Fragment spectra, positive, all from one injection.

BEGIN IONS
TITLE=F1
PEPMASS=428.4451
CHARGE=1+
102.091 6 C5H12NO+
159.044 2
338.377 2 C23H48N+ (loss of C4H10O2)
352.393 31 C24H50N+ (loss of C3H8O2)
356.388 13 C23H50NO+ (loss of C4H8O)
392.425 2 C27H54N+ (loss of 2 H2O)
410.435 3 C27H56NO+ (loss of H2O)
428.446 100 C27H58NO2+ (precursor)
END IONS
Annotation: The ion is C27H58NO2+. Elutes at 47.9 min.

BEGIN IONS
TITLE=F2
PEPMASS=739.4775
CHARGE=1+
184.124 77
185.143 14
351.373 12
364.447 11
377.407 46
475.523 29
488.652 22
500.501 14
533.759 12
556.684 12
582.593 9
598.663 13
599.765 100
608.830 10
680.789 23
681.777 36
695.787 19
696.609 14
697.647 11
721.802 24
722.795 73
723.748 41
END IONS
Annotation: No annotation. Elutes at 48.6 min.

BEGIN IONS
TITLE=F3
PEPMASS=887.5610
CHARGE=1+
108.089 5
184.073 10
227.200 23 C14H27O2+
289.254 9
314.737 7
339.282 7
345.280 18 C23H37O2+
429.521 6
429.657 5
553.499 9 C38H65O2+
571.507 16 C38H67O3+
627.534 100 C41H71O4+
706.264 7
828.749 6
845.345 6
END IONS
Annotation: Likely formula C47H83O13P ([M+H]+, ion C47H84O13P+). Likely class: Glycerophospholipids. Elutes at 49.4 min.

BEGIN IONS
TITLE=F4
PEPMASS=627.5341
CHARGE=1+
91.054 11 C7H7+
93.070 37 C7H9+
95.086 57 C7H11+
97.065 8 C6H9O+
97.101 20 C7H13+
107.086 32 C8H11+
109.101 34 C8H13+
111.117 10 C8H15+
119.086 9 C9H11+
121.101 43 C9H13+
123.117 16 C9H15+
131.085 10 C10H11+
135.117 37 C10H15+
149.133 17 C11H17+
159.117 9 C12H15+
163.148 9 C12H19+
205.195 18 C15H25+
265.253 21 C18H33O+
271.241 9 C20H31+
339.290 100 C21H39O3+
393.300 9 C24H41O4+
627.535 50 C41H71O4+ (precursor)
END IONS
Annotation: Likely formula C41H72O5 ([M+H-H2O]+, ion C41H71O4+). Likely class: Glycerolipids. Elutes at 50.3 min.

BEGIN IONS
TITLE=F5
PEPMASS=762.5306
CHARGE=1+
95.086 3
125.000 2
184.073 100 C5H15NO4P+
185.077 13
186.078 5
577.518 25 C37H69O4+ (loss of C3H8NO6P)
END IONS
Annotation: Likely formula C40H76NO10P ([M+H]+, ion C40H77NO10P+). Elutes at 50.5 min.

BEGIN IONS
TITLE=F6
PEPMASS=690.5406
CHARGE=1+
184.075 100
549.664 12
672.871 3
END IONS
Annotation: Level 3: PC O-30:1 | C38H76NO7P | [M+H]+. Sum composition; the individual chains are not resolved. Elutes at 51.4 min.

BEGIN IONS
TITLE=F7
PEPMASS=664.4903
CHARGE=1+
95.086 15 C7H11+
97.101 4 C7H13+
109.101 11 C8H13+
111.117 3
123.117 7 C9H15+
137.133 3
184.073 12 C5H15NO4P+
211.205 9 C14H27O+
239.237 8 C16H31O+
254.248 3
282.279 4 C18H36NO+
285.242 3
313.273 4 C19H37O3+
439.206 3
440.208 2
495.266 9
496.269 19
523.472 100 C33H63O4+ (loss of C2H8NO4P)
551.329 2
552.333 10
608.398 3
END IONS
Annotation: The ion is C35H71NO8P+. Likely class: Glycerophospholipids. Elutes at 53.0 min.

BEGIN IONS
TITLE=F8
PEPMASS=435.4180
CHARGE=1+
95.086 80 C7H11+
97.101 48 C7H13+
98.984 13
109.101 100 C8H13+
111.117 35 C8H15+
113.060 34 C6H9O2+
121.101 13 C9H13+
123.080 14 C8H11O+
123.117 88 C9H15+
137.096 17 C9H13O+
137.132 98 C10H17+
141.091 19 C8H13O2+
149.132 13 C11H17+
151.148 42 C11H19+
165.127 24 C11H17O+
165.164 28 C12H21+
179.143 19 C12H19O+
179.179 24 C13H23+
183.138 51 C11H19O2+
207.174 16 C14H23O+
379.109 13
417.410 16 C29H53O+ (loss of H2O)
END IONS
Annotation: The ion is C29H55O2+. Elutes at 53.1 min.

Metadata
Sample origin: Homo sapiens
MS platform: LTQ Orbitrap Velos
Sample metadata: method: lipidomics LC-MS/MS positive mode, HSS T3 column, LTQ Orbitrap Velos; material: primary human airway epithelial cells; treatment: icMERS-CoV infection; time: 0 h
Dataset: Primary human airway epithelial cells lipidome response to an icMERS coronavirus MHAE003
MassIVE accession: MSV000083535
